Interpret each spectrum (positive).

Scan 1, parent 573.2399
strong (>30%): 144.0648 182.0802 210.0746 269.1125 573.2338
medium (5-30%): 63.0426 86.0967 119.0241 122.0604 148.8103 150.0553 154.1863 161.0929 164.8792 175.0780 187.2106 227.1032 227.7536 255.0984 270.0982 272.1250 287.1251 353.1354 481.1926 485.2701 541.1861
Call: Not annotated. Observed at 3.6 min.

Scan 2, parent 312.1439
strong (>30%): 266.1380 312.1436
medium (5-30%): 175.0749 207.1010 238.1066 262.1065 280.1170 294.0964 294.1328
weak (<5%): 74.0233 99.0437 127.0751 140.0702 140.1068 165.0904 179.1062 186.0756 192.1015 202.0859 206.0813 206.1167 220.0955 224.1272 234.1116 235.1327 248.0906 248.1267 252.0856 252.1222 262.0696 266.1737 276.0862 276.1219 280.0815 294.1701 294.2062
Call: C15H22NO6+; most likely C15H21NO6 as [M+H]+. No structure assigned. Observed at 3.1 min.
Ranked candidates for C15H21NO6 [M+H]+: Domoic acid, CC(=CC=CC(C)C(=O)O)C1CNC(C(=O)O)C1CC(=O)O, p=22%; other, p=78%
Fragment ions: 74.0233 = C2H4NO2+; 127.0751 = C7H11O2+; 140.1068 = C8H14NO+; 165.0904 = C10H13O2+; 175.0749 = C11H11O2+; 179.1062 = C11H15O2+; 186.0756 = C8H12NO4+; 192.1015 = C11H14NO2+; 202.0859 = C12H12NO2+; 206.1167 = C12H16NO2+; 207.1010 = C12H15O3+; 220.0955 = C12H14NO3+ loss of C3H8O3; 224.1272 = C12H18NO3+ loss of C3H4O3; 234.1116 = C13H16NO3+ loss of C2H6O3; 238.1066 = C12H16NO4+ loss of C3H6O2; 248.0906 = C13H14NO4+ loss of C2H8O2; 252.0856 = C12H14NO5+ loss of C3H8O; 252.1222 = C13H18NO4+ loss of C2H4O2; 262.1065 = C14H16NO4+ loss of CH6O2; 266.1380 = C14H20NO4+ loss of CH2O2; 276.1219 = C15H18NO4+ loss of 2 H2O; 280.1170 = C14H18NO5+ loss of CH4O; 294.1328 = C15H20NO5+ loss of H2O; 312.1436 = C15H22NO6+ precursor

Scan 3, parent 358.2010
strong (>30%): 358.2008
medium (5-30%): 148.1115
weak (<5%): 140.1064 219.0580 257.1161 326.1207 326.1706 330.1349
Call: Composition C21H28NO4+; not identified further. Observed at 4.4 min.
Fragment ions: 140.1064 = C8H14NO+; 148.1115 = C10H14N+; 358.2008 = C21H28NO4+ precursor

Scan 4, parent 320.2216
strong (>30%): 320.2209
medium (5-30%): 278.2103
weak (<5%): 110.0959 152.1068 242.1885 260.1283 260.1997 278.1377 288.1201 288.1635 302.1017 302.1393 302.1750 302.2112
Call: Composition C19H30NO3+; not identified further. Observed at 3.9 min.
Fragment ions: 110.0959 = C7H12N+; 152.1068 = C9H14NO+; 242.1885 = C17H24N+ loss of C2H6O3; 260.1997 = C17H26NO+ loss of C2H4O2; 278.2103 = C17H28NO2+ loss of C2H2O; 302.2112 = C19H28NO2+ loss of H2O; 320.2209 = C19H30NO3+ precursor

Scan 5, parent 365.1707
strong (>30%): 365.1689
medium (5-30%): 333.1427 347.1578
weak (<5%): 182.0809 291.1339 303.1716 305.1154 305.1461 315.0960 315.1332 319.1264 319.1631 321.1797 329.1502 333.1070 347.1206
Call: Composition C18H25N2O6+; not identified further. Observed at 3.6 min.
Fragment ions: 182.0809 = C9H12NO3+; 315.1332 = C17H19N2O4+ loss of CH6O2; 319.1631 = C17H23N2O4+ loss of CH2O2; 321.1797 = C17H25N2O4+ loss of CO2; 333.1427 = C17H21N2O5+ loss of CH4O; 347.1578 = C18H23N2O5+ loss of H2O; 365.1689 = C18H25N2O6+ precursor

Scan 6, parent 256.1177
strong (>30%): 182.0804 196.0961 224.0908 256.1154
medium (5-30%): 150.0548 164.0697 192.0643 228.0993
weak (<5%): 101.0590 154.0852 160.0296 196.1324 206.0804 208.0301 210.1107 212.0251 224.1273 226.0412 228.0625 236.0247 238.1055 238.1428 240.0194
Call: Composition C12H18NO5+; not identified further. Observed at 4.0 min.
Fragment ions: 150.0548 = C8H8NO2+; 164.0697 = C9H10NO2+ loss of C3H8O3; 182.0804 = C9H12NO3+ loss of C3H6O2; 192.0643 = C10H10NO3+ loss of C2H8O2; 196.0961 = C10H14NO3+ loss of C2H4O2; 224.0908 = C11H14NO4+ loss of CH4O; 238.1055 = C12H16NO4+ loss of H2O; 256.1154 = C12H18NO5+ precursor

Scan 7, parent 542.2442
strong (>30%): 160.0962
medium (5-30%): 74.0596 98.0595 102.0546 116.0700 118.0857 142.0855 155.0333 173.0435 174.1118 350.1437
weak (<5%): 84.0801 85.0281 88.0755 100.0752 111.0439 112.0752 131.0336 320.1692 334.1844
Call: Composition C22H40NO14+; not identified further. Likely class: Organooxygen compounds. Observed at 2.2 min.
Fragment ions: 74.0596 = C3H8NO+; 84.0801 = C5H10N+; 98.0595 = C5H8NO+; 102.0546 = C4H8NO2+; 116.0700 = C5H10NO2+; 118.0857 = C5H12NO2+; 142.0855 = C7H12NO2+; 155.0333 = C7H7O4+; 160.0962 = C7H14NO3+; 173.0435 = C7H9O5+; 174.1118 = C8H16NO3+; 350.1437 = C14H24NO9+

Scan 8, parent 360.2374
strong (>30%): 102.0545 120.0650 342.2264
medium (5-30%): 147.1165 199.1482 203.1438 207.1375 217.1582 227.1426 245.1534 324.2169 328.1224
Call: C18H34NO6+; most likely C18H33NO6 as [M+H]+. No structure assigned. Observed at 4.4 min.
Ranked candidates for C18H33NO6 [M+H]+: CC(O)C(NC(=O)CCCCCCCCCCCCC(=O)O)C(=O)O (in silico), p=11%; other, p=89%
Fragment ions: 102.0545 = C4H8NO2+; 120.0650 = C4H10NO3+; 147.1165 = C11H15+; 199.1482 = C15H19+; 217.1582 = C15H21O+; 227.1426 = C16H19O+; 245.1534 = C16H21O2+; 342.2264 = C18H32NO5+ loss of H2O

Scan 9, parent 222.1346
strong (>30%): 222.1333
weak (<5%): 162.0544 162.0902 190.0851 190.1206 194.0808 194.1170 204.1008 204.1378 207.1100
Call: Unassigned. Observed at 3.8 min.

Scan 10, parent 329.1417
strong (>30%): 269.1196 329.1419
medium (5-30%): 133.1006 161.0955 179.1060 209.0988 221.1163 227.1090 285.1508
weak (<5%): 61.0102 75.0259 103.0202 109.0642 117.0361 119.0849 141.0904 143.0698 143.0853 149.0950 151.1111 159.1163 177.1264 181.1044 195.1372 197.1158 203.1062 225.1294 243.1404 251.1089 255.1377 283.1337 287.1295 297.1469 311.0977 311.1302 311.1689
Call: Level 4: C16H24O5S | [M+H]+. Observed at 3.1 min.
Fragment ions: 61.0102 = C2H5S+; 75.0259 = C3H7S+; 119.0849 = C9H11+; 133.1006 = C10H13+; 141.0904 = C8H13O2+; 143.0698 = C7H11O3+; 151.1111 = C10H15O+; 159.1163 = C12H15+; 161.0955 = C11H13O+; 177.1264 = C12H17O+; 179.1060 = C11H15O2+; 181.1044 = C11H17S+; 195.1372 = C12H19O2+; 203.1062 = C13H15O2+; 209.0988 = C12H17OS+; 221.1163 = C13H17O3+; 225.1294 = C13H21OS+; 227.1090 = C12H19O2S+; 243.1404 = C13H23O2S+ loss of C3H2O3; 251.1089 = C14H19O2S+ loss of C2H6O3; 269.1196 = C14H21O3S+ loss of C2H4O2; 285.1508 = C15H25O3S+ loss of CO2; 287.1295 = C14H23O4S+ loss of C2H2O; 329.1419 = C16H25O5S+ precursor

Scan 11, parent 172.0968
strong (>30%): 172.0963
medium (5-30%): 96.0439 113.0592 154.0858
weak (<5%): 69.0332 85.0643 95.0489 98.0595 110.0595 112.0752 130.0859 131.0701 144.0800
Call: Composition C8H14NO3+; not identified further. Observed at 2.0 min.
Fragment ions: 85.0643 = C5H9O+ loss of C3H5NO2; 95.0489 = C6H7O+ loss of C2H7NO2; 96.0439 = C5H6NO+ loss of C3H8O2; 98.0595 = C5H8NO+ loss of C3H6O2; 110.0595 = C6H8NO+ loss of C2H6O2; 112.0752 = C6H10NO+ loss of C2H4O2; 113.0592 = C6H9O2+ loss of C2H5NO; 130.0859 = C6H12NO2+ loss of C2H2O; 131.0701 = C6H11O3+ loss of C2H3N; 154.0858 = C8H12NO2+ loss of H2O; 172.0963 = C8H14NO3+ precursor

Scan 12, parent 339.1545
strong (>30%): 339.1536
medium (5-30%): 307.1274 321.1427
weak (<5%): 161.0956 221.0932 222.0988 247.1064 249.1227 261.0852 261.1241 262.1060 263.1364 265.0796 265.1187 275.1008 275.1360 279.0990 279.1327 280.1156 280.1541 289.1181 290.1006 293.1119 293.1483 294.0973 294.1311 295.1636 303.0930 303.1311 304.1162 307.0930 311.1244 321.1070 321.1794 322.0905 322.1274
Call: Composition C16H23N2O6+; not identified further. This ion alone may not settle the call. Observed at 2.7 min.
Fragment ions: 275.1008 = C14H15N2O4+ loss of C2H8O2; 279.1327 = C14H19N2O4+ loss of C2H4O2; 280.1541 = C15H22NO4+ loss of CHNO2; 293.1119 = C14H17N2O5+ loss of C2H6O; 293.1483 = C15H21N2O4+ loss of CH2O2; 295.1636 = C15H23N2O4+ loss of CO2; 307.1274 = C15H19N2O5+ loss of CH4O; 321.1427 = C16H21N2O5+ loss of H2O; 322.1274 = C16H20NO6+ loss of NH3; 339.1536 = C16H23N2O6+ precursor

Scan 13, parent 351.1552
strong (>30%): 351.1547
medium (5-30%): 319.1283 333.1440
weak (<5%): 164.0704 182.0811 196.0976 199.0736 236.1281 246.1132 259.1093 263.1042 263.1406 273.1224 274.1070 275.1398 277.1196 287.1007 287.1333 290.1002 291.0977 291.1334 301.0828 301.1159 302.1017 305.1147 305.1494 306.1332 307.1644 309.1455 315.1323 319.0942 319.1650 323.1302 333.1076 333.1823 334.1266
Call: Composition C17H23N2O6+; not identified further. Observed at 3.4 min.
Fragment ions: 164.0704 = C9H10NO2+; 182.0811 = C9H12NO3+; 236.1281 = C13H18NO3+; 273.1224 = C15H17N2O3+ loss of C2H6O3; 274.1070 = C15H16NO4+ loss of C2H7NO2; 287.1007 = C15H15N2O4+ loss of C2H8O2; 290.1002 = C15H16NO5+ loss of C2H7NO; 291.1334 = C15H19N2O4+ loss of C2H4O2; 302.1017 = C16H16NO5+ loss of CH7NO; 306.1332 = C16H20NO5+ loss of CH3NO; 307.1644 = C16H23N2O4+ loss of CO2; 315.1323 = C17H19N2O4+ loss of 2 H2O; 319.1283 = C16H19N2O5+ loss of CH4O; 333.1440 = C17H21N2O5+ loss of H2O; 334.1266 = C17H20NO6+ loss of NH3; 351.1547 = C17H23N2O6+ precursor

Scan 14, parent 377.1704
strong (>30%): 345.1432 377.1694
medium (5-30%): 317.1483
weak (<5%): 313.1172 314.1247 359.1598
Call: C19H25N2O6+; most likely C19H24N2O6 as [M+H]+. No structure assigned. Observed at 3.5 min.
Fragment ions: 317.1483 = C17H21N2O4+ loss of C2H4O2; 345.1432 = C18H21N2O5+ loss of CH4O; 377.1694 = C19H25N2O6+ precursor

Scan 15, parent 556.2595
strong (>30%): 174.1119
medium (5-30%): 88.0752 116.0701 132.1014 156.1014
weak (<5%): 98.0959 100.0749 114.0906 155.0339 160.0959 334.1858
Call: Formula only (level 4): ion C23H42NO14+; adduct uncertain. Observed at 2.4 min.
Fragment ions: 156.1014 = C8H14NO2+; 174.1119 = C8H16NO3+

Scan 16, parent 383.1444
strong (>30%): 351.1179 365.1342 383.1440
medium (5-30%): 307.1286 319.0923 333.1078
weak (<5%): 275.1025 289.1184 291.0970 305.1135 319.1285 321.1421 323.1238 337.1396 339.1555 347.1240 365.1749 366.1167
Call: C17H23N2O8+; most likely C17H22N2O8 as [M+H]+. No structure assigned. Observed at 2.6 min.
Fragment ions: 291.0970 = C14H15N2O5+ loss of C3H8O3; 307.1286 = C15H19N2O5+ loss of C2H4O3; 351.1179 = C16H19N2O7+ loss of CH4O; 383.1440 = C17H23N2O8+ precursor

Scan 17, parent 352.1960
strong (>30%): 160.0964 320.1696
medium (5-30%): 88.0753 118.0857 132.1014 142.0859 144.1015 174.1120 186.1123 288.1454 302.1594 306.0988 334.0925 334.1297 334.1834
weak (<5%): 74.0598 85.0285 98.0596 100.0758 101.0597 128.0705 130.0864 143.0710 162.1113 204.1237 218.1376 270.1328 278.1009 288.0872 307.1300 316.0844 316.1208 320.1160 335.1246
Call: C15H30NO8+; most likely C15H29NO8 as [M+H]+. No structure assigned. Observed at 2.0 min.
Fragment ions: 88.0753 = C4H10NO+; 98.0596 = C5H8NO+; 118.0857 = C5H12NO2+; 132.1014 = C6H14NO2+; 142.0859 = C7H12NO2+; 144.1015 = C7H14NO2+; 160.0964 = C7H14NO3+; 174.1120 = C8H16NO3+; 186.1123 = C9H16NO3+; 218.1376 = C10H20NO4+; 302.1594 = C14H24NO6+ loss of CH6O2; 320.1696 = C14H26NO7+ loss of CH4O

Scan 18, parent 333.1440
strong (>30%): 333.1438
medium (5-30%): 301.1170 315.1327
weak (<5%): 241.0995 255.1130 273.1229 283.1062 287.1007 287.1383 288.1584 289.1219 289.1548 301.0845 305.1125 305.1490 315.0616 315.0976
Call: C17H21N2O5+; most likely C17H20N2O5 as [M+H]+. No structure assigned. Observed at 2.4 min.
Fragment ions: 273.1229 = C15H17N2O3+ loss of C2H4O2; 283.1062 = C16H15N2O3+ loss of CH6O2; 301.1170 = C16H17N2O4+ loss of CH4O; 315.1327 = C17H19N2O4+ loss of H2O; 333.1438 = C17H21N2O5+ precursor

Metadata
Source given for the study: environmental samples
Mass spectrometer: LTQ Orbitrap Elite
Material: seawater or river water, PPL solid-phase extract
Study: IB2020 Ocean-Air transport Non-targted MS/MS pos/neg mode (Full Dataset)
